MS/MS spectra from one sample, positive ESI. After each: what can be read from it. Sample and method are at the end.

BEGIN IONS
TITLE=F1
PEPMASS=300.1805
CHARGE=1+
83.086 2
95.085 4 C7H11+
97.065 6 C6H9O+
107.085 7 C8H11+ loss of C7H15NO5
111.044 2
111.080 5 C7H11O+ loss of C8H15NO4
113.060 8 C6H9O2+ loss of C9H17NO3
113.096 11 C7H13O+ loss of C8H13NO4
119.085 2
123.080 5 C8H11O+ loss of C7H15NO4
125.096 6 C8H13O+ loss of C7H13NO4
129.055 5 C6H9O3+ loss of C9H17NO2
135.117 2
137.096 4
139.039 3
147.081 2
153.091 5 C9H13O2+ loss of C6H13NO3
155.107 44 C9H15O2+ loss of C6H11NO3
163.112 4
165.091 3
177.127 4
179.106 3
181.086 20 C10H13O3+ loss of C5H13NO2
181.122 10 C11H17O2+ loss of C4H9NO3
189.091 2
195.138 3
205.122 7 C13H17O2+ loss of C2H9NO3
207.102 10 C12H15O3+ loss of C3H11NO2
219.138 3
223.133 35 C13H19O3+ loss of C2H7NO2
225.112 23 C12H17O4+ loss of C3H9NO
239.163 2
247.133 7 C15H19O3+ loss of 2 H2O + NH3
265.143 37 C15H21O4+ loss of H2O + NH3
282.179 2
283.154 100 C15H23O5+ loss of NH3
END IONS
Likely formula C15H22O5 ([M+NH4]+, ion C15H26NO5+). Elutes at 6.6 min.

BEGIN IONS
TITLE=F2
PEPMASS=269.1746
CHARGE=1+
81.070 12 C6H9+ loss of C9H16O4
85.065 6 C5H9O+ loss of C10H16O3
93.070 19 C7H9+ loss of C8H16O4
95.085 15 C7H11+ loss of C8H14O4
99.080 12 C6H11O+ loss of C9H14O3
105.070 8 C8H9+ loss of C7H16O4
107.086 15 C8H11+ loss of C7H14O4
109.065 7 C7H9O+ loss of C8H16O3
109.101 14 C8H13+ loss of C7H12O4
111.044 100 C6H7O2+ loss of C9H18O2
119.086 9 C9H11+ loss of C6H14O4
121.101 26
123.117 35 C9H15+ loss of C6H10O4
125.060 7 C7H9O2+ loss of C8H16O2
133.101 8 C10H13+ loss of C5H12O4
135.080 6 C9H11O+ loss of C6H14O3
135.117 59 C10H15+ loss of C5H10O4
139.075 6 C8H11O2+ loss of C7H14O2
145.101 17 C11H13+ loss of C4H12O4
147.116 6 C11H15+ loss of C4H10O4
149.096 7 C10H13O+ loss of C5H12O3
161.133 7 C12H17+ loss of C3H8O4
163.111 14 C11H15O+ loss of C4H10O3
173.096 21 C12H13O+ loss of C3H12O3
173.132 7 C13H17+ loss of C2H8O4
177.091 6
181.122 36 C11H17O2+ loss of C4H8O2
187.148 8 C14H19+ loss of CH6O4
189.127 8 C13H17O+ loss of C2H8O3
191.107 26 C12H15O2+ loss of C3H10O2
209.117 55 C12H17O3+ loss of C3H8O
215.143 8 C15H19O+ loss of 3 H2O
233.153 15 C15H21O2+ loss of 2 H2O
251.127 8
251.164 17 C15H23O3+ loss of H2O
269.175 12 precursor
END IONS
Ion formula C15H25O4+; adduct and structure open. Elutes at 6.6 min.

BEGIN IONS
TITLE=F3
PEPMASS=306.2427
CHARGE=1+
79.054 1 C6H7+
81.070 8 C6H9+
83.086 3 C6H11+
84.044 2 C4H6NO+
88.039 1 C3H6NO2+
93.070 5 C7H9+
95.085 14 C7H11+
97.101 1 C7H13+
98.096 2 C6H12N+
100.039 2 C4H6NO2+
102.055 8 C4H8NO2+
105.070 1 C8H9+
107.086 7 C8H11+ loss of C11H21NO2
109.101 13 C8H13+ loss of C11H19NO2
111.117 1 C8H15+ loss of C11H17NO2
119.086 2 C9H11+ loss of C10H21NO2
121.101 5
123.117 7 C9H15+ loss of C10H17NO2
124.112 1 C8H14N+ loss of C11H18O2
133.101 1 C10H13+ loss of C9H19NO2
135.117 6 C10H15+ loss of C9H17NO2
137.132 1 C10H17+ loss of C9H15NO2
142.086 1 C7H12NO2+ loss of C12H20
147.117 1 C11H15+ loss of C8H17NO2
149.132 3 C11H17+ loss of C8H15NO2
161.132 1 C12H17+ loss of C7H15NO2
163.148 15 C12H19+ loss of C7H13NO2
170.117 8 C9H16NO2+ loss of C10H16
181.159 4 C12H21O+ loss of C7H11NO
184.133 1 C10H18NO2+ loss of C9H14
246.222 5 C17H28N+ loss of C2H4O2
262.253 3 C18H32N+ loss of CO2
264.232 6 C17H30NO+ loss of C2H2O
274.217 1 C18H28NO+ loss of CH4O
288.231 1 C19H30NO+ loss of H2O
306.243 100 precursor
END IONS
Ion formula C19H32NO2+; adduct and structure open. Elutes at 6.6 min.

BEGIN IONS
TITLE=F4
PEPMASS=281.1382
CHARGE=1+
83.049 11 C5H7O+ loss of C10H14O4
95.049 20 C6H7O+ loss of C9H14O4
105.070 11 C8H9+ loss of C7H12O5
107.086 10 C8H11+ loss of C7H10O5
109.065 9 C7H9O+ loss of C8H12O4
109.101 7 C8H13+ loss of C7H8O5
119.086 10 C9H11+ loss of C6H10O5
121.065 13 C8H9O+ loss of C7H12O4
123.080 7 C8H11O+ loss of C7H10O4
133.065 7 C9H9O+ loss of C6H12O4
133.101 10 C10H13+ loss of C5H8O5
135.080 20 C9H11O+ loss of C6H10O4
147.080 6 C10H11O+ loss of C5H10O4
147.116 9 C11H15+ loss of C4H6O5
151.075 38 C9H11O2+ loss of C6H10O3
159.116 7 C12H15+ loss of C3H6O5
161.096 8 C11H13O+ loss of C4H8O4
161.133 7 C12H17+ loss of C3H4O5
171.117 8 C13H15+ loss of C2H6O5
173.132 8 C13H17+ loss of C2H4O5
175.112 17 C12H15O+ loss of C3H6O4
179.070 8 C10H11O3+ loss of C5H10O2
181.086 8 C10H13O3+ loss of C5H8O2
189.127 21 C13H17O+ loss of C2H4O4
193.122 12 C12H17O2+ loss of C3H4O3
199.112 7 C14H15O+ loss of CH6O4
203.106 13 C13H15O2+ loss of C2H6O3
207.138 6 C13H19O2+ loss of C2H2O3
217.122 70 C14H17O2+ loss of CH2O2 + H2O
221.117 12 C13H17O3+ loss of C2H4O2
235.133 39 C14H19O3+ loss of CH2O2
245.117 7 C15H17O3+ loss of 2 H2O
245.154 8
263.128 41 C15H19O4+ loss of H2O
263.164 10
281.139 100 precursor
END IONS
Ion formula C15H21O5+; adduct and structure open. Elutes at 6.3 min.

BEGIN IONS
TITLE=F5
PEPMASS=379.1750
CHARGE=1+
81.070 16 C6H9+
93.070 20 C7H9+
95.049 16 C6H7O+
95.086 15 C7H11+
105.070 16 C8H9+
107.086 16 C8H11+
109.065 15 C7H9O+
133.101 15 C10H13+
145.101 19 C11H13+
149.096 15 C10H13O+
157.101 25 C12H13+
159.081 17 C11H11O+
159.117 18 C12H15+
161.096 15 C11H13O+
171.117 17 C13H15+
185.133 16 C14H17+ loss of C6H10O7
213.127 17 C15H17O+ loss of C5H10O6
241.122 16 C16H17O2+ loss of C4H10O5
255.138 20 C17H19O2+ loss of C3H8O5
269.154 21 C18H21O2+ loss of C2H6O5
273.149 17 C17H21O3+ loss of C3H6O4
283.107 18
283.135 19
287.165 14 C18H23O3+ loss of C2H4O4
297.150 19
301.144 32 C18H21O4+ loss of C2H6O3
315.163 32
319.155 16
329.140 16
333.170 22 C19H25O5+ loss of CH2O2
343.155 24 C20H23O5+ loss of 2 H2O
347.151 31
361.164 53 C20H25O6+ loss of H2O
361.205 19
361.251 15
379.173 100 precursor
END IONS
Likely formula C20H26O7 ([M+H]+, ion C20H27O7+). Elutes at 6.5 min.
Possible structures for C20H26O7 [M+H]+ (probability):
  Chaparrinone, CC1=CC(=O)C(O)C2(C)C1CC1OC(=O)CC3C(C)C(O)C4(O)OCC13C42: 0.06
  COC1=C(CO)C2CC(=O)OC3CC4CCC(O)C(=O)C4(C)C(C1=O)C32C: 0.04
  not listed: 0.90

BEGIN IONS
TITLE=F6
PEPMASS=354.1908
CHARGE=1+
81.070 10 C6H9+
97.065 11 C6H9O+
101.060 11 C5H9O2+
119.086 12 C9H11+
157.101 9 C12H13+ loss of C6H15NO6
159.117 11 C12H15+ loss of C6H13NO6
163.076 9 C10H11O2+ loss of C8H17NO4
171.117 10 C13H15+ loss of C5H13NO6
173.097 10 C12H13O+ loss of C6H15NO5
177.091 11 C11H13O2+ loss of C7H15NO4
191.108 9 C12H15O2+ loss of C6H13NO4
203.143 9 C14H19O+ loss of C4H9NO5
213.127 11 C15H17O+ loss of C3H11NO5
217.122 12 C14H17O2+ loss of C4H11NO4
227.143 11 C16H19O+ loss of C2H9NO5
229.159 10 C16H21O+ loss of C2H7NO5
231.137 20 C15H19O2+ loss of C3H9NO4
241.122 10 C16H17O2+ loss of C2H11NO4
245.154 16 C16H21O2+ loss of C2H7NO4
255.139 14 C17H19O2+ loss of CH9NO4
259.134 25
273.150 36
276.158 9
277.143 17 C16H21O4+ loss of C2H7NO2
287.128 18 C17H19O4+ loss of CH9NO2
291.123 10 C16H19O5+ loss of C2H9NO
291.159 44 C17H23O4+ loss of CH5NO2
301.144 28 C18H21O4+ loss of 2 H2O + NH3
301.179 11
305.138 18 C17H21O5+ loss of CH7NO
319.154 80 C18H23O5+ loss of H2O + NH3
319.191 18
336.183 10
337.129 10
337.165 100 C18H25O6+ loss of NH3
354.194 29 precursor
END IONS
Ion formula C18H28NO6+; adduct and structure open. Elutes at 6.4 min.

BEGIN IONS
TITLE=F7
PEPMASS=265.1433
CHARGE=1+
95.049 20 C6H7O+ loss of C9H14O3
105.070 18 C8H9+ loss of C7H12O4
107.086 19 C8H11+ loss of C7H10O4
109.065 14 C7H9O+ loss of C8H12O3
111.044 13 C6H7O2+ loss of C9H14O2
119.086 24 C9H11+ loss of C6H10O4
121.065 31 C8H9O+ loss of C7H12O3
121.101 20
131.085 20 C10H11+ loss of C5H10O4
133.101 19 C10H13+ loss of C5H8O4
135.080 21 C9H11O+ loss of C6H10O3
145.101 28 C11H13+ loss of C4H8O4
149.096 21 C10H13O+ loss of C5H8O3
159.081 12 C11H11O+ loss of C4H10O3
159.117 38 C12H15+ loss of C3H6O4
161.096 26 C11H13O+ loss of C4H8O3
163.076 16 C10H11O2+ loss of C5H10O2
163.111 28 C11H15O+ loss of C4H6O3
173.096 16 C12H13O+ loss of C3H8O3
173.133 23 C13H17+ loss of C2H4O4
177.127 19 C12H17O+ loss of C3H4O3
181.122 19 C11H17O2+ loss of C4H4O2
187.075 13 C12H11O2+ loss of C3H10O2
187.111 38 C13H15O+ loss of C2H6O3
189.091 13 C12H13O2+ loss of C3H8O2
191.070 14 C11H11O3+ loss of C4H10O
191.107 21 C12H15O2+ loss of C3H6O2
201.127 31 C14H17O+ loss of CH2O2 + H2O
205.086 13 C12H13O3+ loss of C3H8O
205.122 100 C13H17O2+ loss of C2H4O2
207.102 14 C12H15O3+ loss of C3H6O
219.138 38 C14H19O2+ loss of CH2O2
229.123 22 C15H17O2+ loss of 2 H2O
233.117 71 C14H17O3+ loss of CH4O
247.132 60 C15H19O3+ loss of H2O
265.142 92 precursor
END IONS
Ion formula C15H21O4+; adduct and structure open. May be an in-source fragment of F1. Elutes at 6.6 min.

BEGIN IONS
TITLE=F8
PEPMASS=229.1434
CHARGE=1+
81.070 4
83.086 34 C6H11+ loss of C6H10O4
91.054 3
93.070 28 C7H9+ loss of C5H12O4
95.049 5 C6H7O+ loss of C6H14O3
95.086 16 C7H11+ loss of C5H10O4
97.065 23 C6H9O+ loss of C6H12O3
105.070 6 C8H9+ loss of C4H12O4
107.086 6 C8H11+ loss of C4H10O4
109.065 5 C7H9O+ loss of C5H12O3
109.101 17 C8H13+ loss of C4H8O4
111.080 99 C7H11O+ loss of C5H10O3
113.096 20 C7H13O+ loss of C5H8O3
119.085 42 C9H11+ loss of C3H10O4
121.065 22 C8H9O+ loss of C4H12O3
123.117 4
125.096 3
129.091 3
131.086 3
133.101 34 C10H13+ loss of C2H8O4
135.117 3
137.096 41 C9H13O+ loss of C3H8O3
139.075 85 C8H11O2+ loss of C4H10O2
143.086 7 C11H11+ loss of CH10O4
143.107 27 C8H15O2+ loss of C4H6O2
151.112 15 C10H15O+ loss of C2H6O3
153.091 13 C9H13O2+ loss of C3H8O2
155.107 67 C9H15O2+ loss of C3H6O2
157.086 4
161.096 64 C11H13O+ loss of CH8O3
171.102 100 C9H15O3+ loss of C3H6O
179.107 41 C11H15O2+ loss of CH6O2
183.117 3
193.121 6 C12H17O2+ loss of 2 H2O
197.117 9 C11H17O3+ loss of CH4O
211.133 6 C12H19O3+ loss of H2O
END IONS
Likely formula C12H20O4 ([M+H]+, ion C12H21O4+). Elutes at 6.5 min.

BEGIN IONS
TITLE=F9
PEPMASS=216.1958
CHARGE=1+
79.054 6 C6H7+ loss of C6H19NO2
81.070 35 C6H9+ loss of C6H17NO2
83.049 4 C5H7O+ loss of C7H19NO
83.086 52 C6H11+ loss of C6H15NO2
85.065 6 C5H9O+ loss of C7H17NO
85.101 4 C6H13+ loss of C6H13NO2
86.060 3
93.070 14 C7H9+ loss of C5H17NO2
95.086 22 C7H11+ loss of C5H15NO2
97.065 19 C6H9O+ loss of C6H17NO
97.101 39 C7H13+ loss of C5H13NO2
99.081 3
100.076 6 C5H10NO+ loss of C7H16O
101.060 3
107.085 35 C8H11+ loss of C4H15NO2
109.101 10 C8H13+ loss of C4H13NO2
111.080 19 C7H11O+ loss of C5H15NO
111.117 4 C8H15+ loss of C4H11NO2
114.091 7 C6H12NO+ loss of C6H14O
115.075 5 C6H11O2+ loss of C6H15N
121.101 28
123.117 9 C9H15+ loss of C3H11NO2
125.096 17
128.107 3
129.091 3
135.117 11 C10H15+ loss of C2H11NO2
137.132 3
139.112 9 C9H15O+ loss of C3H11NO
139.148 3
142.123 3
156.175 2
163.148 100 C12H19+ loss of 2 H2O + NH3
181.159 51 C12H21O+ loss of H2O + NH3
198.185 25 C12H24NO+ loss of H2O
199.169 4
216.196 11 precursor
END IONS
Ion formula C12H26NO2+; adduct and structure open. Elutes at 6.8 min.

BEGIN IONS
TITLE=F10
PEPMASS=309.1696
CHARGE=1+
83.049 29 C5H7O+
85.065 34 C5H9O+
95.085 35 C7H11+
97.065 26 C6H9O+
107.085 31 C8H11+
109.065 30 C7H9O+
111.080 25 C7H11O+ loss of C10H14O4
119.085 47 C9H11+ loss of C8H14O5
121.101 33
123.081 23 C8H11O+ loss of C9H14O4
133.101 37 C10H13+ loss of C7H12O5
145.101 32 C11H13+ loss of C6H12O5
147.081 26 C10H11O+ loss of C7H14O4
157.101 31 C12H13+ loss of C5H12O5
159.116 33 C12H15+ loss of C5H10O5
161.096 38 C11H13O+ loss of C6H12O4
171.117 32 C13H15+ loss of C4H10O5
175.076 27 C11H11O2+ loss of C6H14O3
175.111 30 C12H15O+ loss of C5H10O4
189.091 26 C12H13O2+ loss of C5H12O3
189.127 28 C13H17O+ loss of C4H8O4
203.107 29 C13H15O2+ loss of C4H10O3
213.127 28 C15H17O+ loss of C2H8O4
217.122 41 C14H17O2+ loss of C3H8O3
227.143 25 C16H19O+ loss of CH6O4
231.138 62 C15H19O2+ loss of C2H6O3
245.117 24 C15H17O3+ loss of C2H8O2
245.153 58 C16H21O2+ loss of CH2O2 + H2O
249.149 49 C15H21O3+ loss of C2H4O2
259.132 28 C16H19O3+ loss of CH6O2
263.164 34 C16H23O3+ loss of CH2O2
273.149 41 C17H21O3+ loss of 2 H2O
277.144 55 C16H21O4+ loss of CH4O
291.159 66 C17H23O4+ loss of H2O
291.195 25
309.170 100 precursor
END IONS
Ion formula C17H25O5+; adduct and structure open. Elutes at 6.7 min.

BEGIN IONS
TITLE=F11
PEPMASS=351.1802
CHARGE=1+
81.070 24 C6H9+
105.070 20 C8H9+
107.086 21 C8H11+
109.065 28 C7H9O+
123.080 21 C8H11O+
131.085 23 C10H11+
133.101 22 C10H13+
135.080 21 C9H11O+
145.101 27 C11H13+
157.101 29 C12H13+ loss of C7H14O6
159.080 21 C11H11O+ loss of C8H16O5
159.117 30 C12H15+ loss of C7H12O6
161.096 29 C11H13O+ loss of C8H14O5
173.096 22 C12H13O+ loss of C7H14O5
175.112 20 C12H15O+ loss of C7H12O5
185.132 24 C14H17+ loss of C5H10O6
187.112 26 C13H15O+ loss of C6H12O5
213.127 24 C15H17O+ loss of C4H10O5
217.123 25 C14H17O2+ loss of C5H10O4
227.143 26 C16H19O+ loss of C3H8O5
231.138 25 C15H19O2+ loss of C4H8O4
241.121 26
245.117 21 C15H17O3+ loss of C4H10O3
255.138 27 C17H19O2+ loss of C2H8O4
259.134 21 C16H19O3+ loss of C3H8O3
269.154 31 C18H21O2+ loss of CH6O4
273.149 31 C17H21O3+ loss of C2H6O3
287.164 49 C18H23O3+ loss of CH2O2 + H2O
301.143 20 C18H21O4+ loss of CH6O2
305.139 23 C17H21O5+ loss of C2H6O
305.176 20 C18H25O4+ loss of CH2O2
315.159 53 C19H23O4+ loss of 2 H2O
333.133 29
333.170 81 C19H25O5+ loss of H2O
334.170 25
351.181 100 precursor
END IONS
Ion formula C19H27O6+; adduct and structure open. Elutes at 6.2 min.

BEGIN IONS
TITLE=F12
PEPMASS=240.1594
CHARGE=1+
81.070 1
84.081 2 C5H10N+ loss of C8H12O3
93.070 1 C7H9+ loss of C6H13NO3
95.085 2 C7H11+ loss of C6H11NO3
97.065 1 C6H9O+ loss of C7H13NO2
98.096 3 C6H12N+ loss of C7H10O3
100.076 2 C5H10NO+ loss of C8H12O2
107.085 1 C8H11+ loss of C5H11NO3
109.101 1 C8H13+ loss of C5H9NO3
115.075 1 C6H11O2+ loss of C7H11NO
119.085 1 C9H11+ loss of C4H11NO3
121.101 1
123.080 1 C8H11O+ loss of C5H11NO2
124.112 4 C8H14N+ loss of C5H8O3
135.117 1
139.076 1
150.127 1 C10H16N+ loss of C3H6O3
152.143 2 C10H18N+ loss of C3H4O3
159.117 1 C12H15+ loss of CH7NO3
161.132 1 C12H17+ loss of CH5NO3
163.111 1 C11H15O+ loss of C2H7NO2
176.143 4 C12H18N+ loss of CH2O2 + H2O
177.127 1 C12H17O+ loss of CH5NO2
178.159 2 C12H20N+ loss of CH2O3
190.086 2
194.154 14 C12H20NO+ loss of CH2O2
196.170 8 C12H22NO+ loss of CO2
204.139 3 C13H18NO+ loss of 2 H2O
205.122 1 C13H17O2+ loss of H2O + NH3
208.098 1
208.133 2 C12H18NO2+ loss of CH4O
212.165 7 C12H22NO2+ loss of CO
222.114 1
222.149 19 C13H20NO2+ loss of H2O
223.132 2 C13H19O3+ loss of NH3
240.159 100 precursor
END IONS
Ion formula C13H22NO3+; adduct and structure open. Elutes at 6.3 min.

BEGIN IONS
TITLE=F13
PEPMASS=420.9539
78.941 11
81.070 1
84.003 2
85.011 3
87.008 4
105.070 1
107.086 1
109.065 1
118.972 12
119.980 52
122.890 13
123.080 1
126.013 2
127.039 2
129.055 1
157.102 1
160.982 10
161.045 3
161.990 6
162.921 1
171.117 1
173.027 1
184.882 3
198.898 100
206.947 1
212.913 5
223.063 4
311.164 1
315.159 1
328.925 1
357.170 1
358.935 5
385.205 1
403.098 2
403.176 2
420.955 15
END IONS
No annotation. Elutes at 6.2 min.

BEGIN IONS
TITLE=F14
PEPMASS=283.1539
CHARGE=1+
83.086 13 C6H11+
107.085 51 C8H11+ loss of C7H12O5
111.044 17 C6H7O2+ loss of C9H16O3
111.080 26 C7H11O+ loss of C8H12O4
113.060 54 C6H9O2+ loss of C9H14O3
119.086 16 C9H11+ loss of C6H12O5
121.101 19
123.080 24 C8H11O+ loss of C7H12O4
125.096 28 C8H13O+ loss of C7H10O4
129.055 20 C6H9O3+ loss of C9H14O2
135.117 17 C10H15+ loss of C5H8O5
137.096 18 C9H13O+ loss of C6H10O4
139.039 18 C7H7O3+ loss of C8H16O2
145.101 13 C11H13+ loss of C4H10O5
147.080 17 C10H11O+ loss of C5H12O4
153.091 17 C9H13O2+ loss of C6H10O3
155.107 18 C9H15O2+ loss of C6H8O3
159.117 18 C12H15+ loss of C3H8O5
161.096 13 C11H13O+ loss of C4H10O4
163.112 25 C11H15O+ loss of C4H8O4
165.091 20 C10H13O2+ loss of C5H10O3
177.127 19 C12H17O+ loss of C3H6O4
179.106 14 C11H15O2+ loss of C4H8O3
181.086 100 C10H13O3+ loss of C5H10O2
181.122 35 C11H17O2+ loss of C4H6O3
187.111 14 C13H15O+ loss of C2H8O4
189.091 13 C12H13O2+ loss of C3H10O3
195.138 16 C12H19O2+ loss of C3H4O3
205.122 37 C13H17O2+ loss of C2H6O3
207.102 32 C12H15O3+ loss of C3H8O2
219.138 19 C14H19O2+ loss of CH2O2 + H2O
223.133 89 C13H19O3+ loss of C2H4O2
225.112 40 C12H17O4+ loss of C3H6O
247.133 25 C15H19O3+ loss of 2 H2O
265.143 64 C15H21O4+ loss of H2O
283.152 37 precursor
END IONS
Ion formula C15H23O5+; adduct and structure open. Elutes at 6.6 min.

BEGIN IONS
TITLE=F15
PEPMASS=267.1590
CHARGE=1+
81.070 9 C6H9+ loss of C9H14O4
93.070 26 C7H9+ loss of C8H14O4
95.086 16 C7H11+ loss of C8H12O4
99.080 19 C6H11O+ loss of C9H12O3
105.070 13 C8H9+ loss of C7H14O4
107.085 11 C8H11+ loss of C7H12O4
109.065 14 C7H9O+ loss of C8H14O3
109.101 52 C8H13+ loss of C7H10O4
111.044 100 C6H7O2+ loss of C9H16O2
111.080 10 C7H11O+ loss of C8H12O3
119.085 19 C9H11+ loss of C6H12O4
121.101 23
133.101 13 C10H13+ loss of C5H10O4
135.117 12 C10H15+ loss of C5H8O4
137.096 7 C9H13O+ loss of C6H10O3
145.101 30 C11H13+ loss of C4H10O4
147.080 9 C10H11O+ loss of C5H12O3
147.117 13 C11H15+ loss of C4H8O4
149.096 7 C10H13O+ loss of C5H10O3
151.076 8 C9H11O2+ loss of C6H12O2
155.106 9 C9H15O2+ loss of C6H8O2
161.133 20 C12H17+ loss of C3H6O4
163.112 19 C11H15O+ loss of C4H8O3
165.091 8 C10H13O2+ loss of C5H10O2
173.096 49 C12H13O+ loss of C3H10O3
181.122 27 C11H17O2+ loss of C4H6O2
189.127 32 C13H17O+ loss of C2H6O3
191.106 49 C12H15O2+ loss of C3H8O2
203.143 8 C14H19O+ loss of CH2O2 + H2O
207.138 38 C13H19O2+ loss of C2H4O2
209.117 97 C12H17O3+ loss of C3H6O
213.127 8 C15H17O+ loss of 3 H2O
221.154 11 C14H21O2+ loss of CH2O2
231.138 12 C15H19O2+ loss of 2 H2O
249.149 30 C15H21O3+ loss of H2O
267.158 14 precursor
END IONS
Ion formula C15H23O4+; adduct and structure open. Elutes at 6.7 min.

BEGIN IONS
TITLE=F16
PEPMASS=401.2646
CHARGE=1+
83.049 2
83.086 2
97.065 1
100.076 2
100.112 30 C6H14N+
111.044 11 C6H7O2+
112.076 2
114.091 2
115.075 2
126.091 1
128.071 10 C6H10NO2+
129.055 2
140.071 4 C7H10NO2+
143.070 2
147.117 2
161.081 2
182.154 26 C11H20NO+
192.138 2
209.165 3
210.149 100 C12H20NO2+ loss of C8H17NO4
227.175 6 C12H23N2O2+ loss of C8H14O4
228.160 12 C12H22NO3+ loss of C8H15NO3
242.175 26 C13H24NO3+ loss of C7H13NO3
259.202 11 C13H27N2O3+ loss of C7H10O3
337.212 22 C18H29N2O4+ loss of C2H8O2
369.238 28 C19H33N2O5+ loss of CH4O
401.264 16 precursor
END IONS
Likely formula C20H36N2O6 ([M+H]+, ion C20H37N2O6+). Elutes at 6.4 min.
Possible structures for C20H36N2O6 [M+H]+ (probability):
  COC(=O)CCCCC(=O)NCCCCCCNC(=O)CCCCC(=O)OC: 0.24
  O=C(O)CCCCCC(=O)NCCCCCCNC(=O)CCCCCC(=O)O: 0.03
  not listed: 0.73

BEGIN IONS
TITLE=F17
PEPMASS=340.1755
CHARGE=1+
107.086 8 C8H11+
119.086 7 C9H11+
135.080 7 C9H11O+
147.117 8 C11H15+ loss of C6H11NO6
157.101 10 C12H13+ loss of C5H13NO6
159.080 7 C11H11O+ loss of C6H15NO5
159.117 16 C12H15+ loss of C5H11NO6
171.116 11 C13H15+ loss of C4H11NO6
173.132 7 C13H17+ loss of C4H9NO6
175.112 7 C12H15O+ loss of C5H11NO5
191.107 8 C12H15O2+ loss of C5H11NO4
199.112 48 C14H15O+ loss of C3H11NO5
201.127 20 C14H17O+ loss of C3H9NO5
203.106 8 C13H15O2+ loss of C4H11NO4
207.102 27 C12H15O3+ loss of C5H11NO3
217.123 37 C14H17O2+ loss of C3H9NO4
227.107 10 C15H15O2+ loss of C2H11NO4
231.102 8 C14H15O3+ loss of C3H11NO3
231.138 15 C15H19O2+ loss of C2H7NO4
245.117 33 C15H17O3+ loss of C2H9NO3
245.154 7 C16H21O2+ loss of CH5NO4
255.102 10 C16H15O3+ loss of CH11NO3
259.134 18 C16H19O3+ loss of CH7NO3
263.128 13 C15H19O4+ loss of C2H7NO2
273.112 27 C16H17O4+ loss of CH9NO2
277.143 26 C16H21O4+ loss of CH5NO2
277.179 9
287.128 14 C17H19O4+ loss of 2 H2O + NH3
287.164 13
291.123 12 C16H19O5+ loss of CH7NO
305.139 100 C17H21O5+ loss of H2O + NH3
305.175 19
317.113 31
323.149 50 C17H23O6+ loss of NH3
323.185 13
335.124 8
END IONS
Likely formula C17H22O6 ([M+NH4]+, ion C17H26NO6+). Elutes at 6.3 min.

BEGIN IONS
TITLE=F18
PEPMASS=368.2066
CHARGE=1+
93.070 14 C7H9+
95.086 15 C7H11+
97.065 13 C6H9O+
109.065 13 C7H9O+
109.101 14 C8H13+
128.107 20
133.101 14 C10H13+
147.117 16 C11H15+
159.117 15 C12H15+
171.117 16 C13H15+ loss of C6H15NO6
185.132 15 C14H17+ loss of C5H13NO6
190.159 30 C13H20N+ loss of C6H10O6
199.149 14 C15H19+ loss of C4H11NO6
217.123 14 C14H17O2+ loss of C5H13NO4
227.143 14 C16H19O+ loss of C3H11NO5
245.154 20 C16H21O2+ loss of C3H9NO4
255.138 23 C17H19O2+ loss of C2H11NO4
259.133 14 C16H19O3+ loss of C3H11NO3
259.169 16 C17H23O2+ loss of C2H7NO4
269.154 16 C18H21O2+ loss of CH9NO4
273.149 30 C17H21O3+ loss of C2H9NO3
287.130 13
287.164 43 C18H23O3+ loss of CH7NO3
291.122 17 C16H19O5+ loss of C3H11NO
291.158 13 C17H23O4+ loss of C2H7NO2
301.145 29
305.138 15 C17H21O5+ loss of C2H9NO
305.175 36 C18H25O4+ loss of CH5NO2
315.159 46 C19H23O4+ loss of 2 H2O + NH3
319.118 14
319.155 18 C18H23O5+ loss of CH7NO
333.133 32
333.170 100 C19H25O5+ loss of H2O + NH3
336.184 13
351.143 44
351.181 81 C19H27O6+ loss of NH3
END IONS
Ion formula C19H30NO6+; adduct and structure open. Elutes at 6.7 min.

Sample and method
Source given for the study: environmental samples
Instrument: Q Exactive
Material: dissolved organic matter from seawater (PPL extract)
Method: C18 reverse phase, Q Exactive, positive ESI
Extract: solid phase extraction (PPL), methanol
Title: Lab ETNP 2017 and 2018
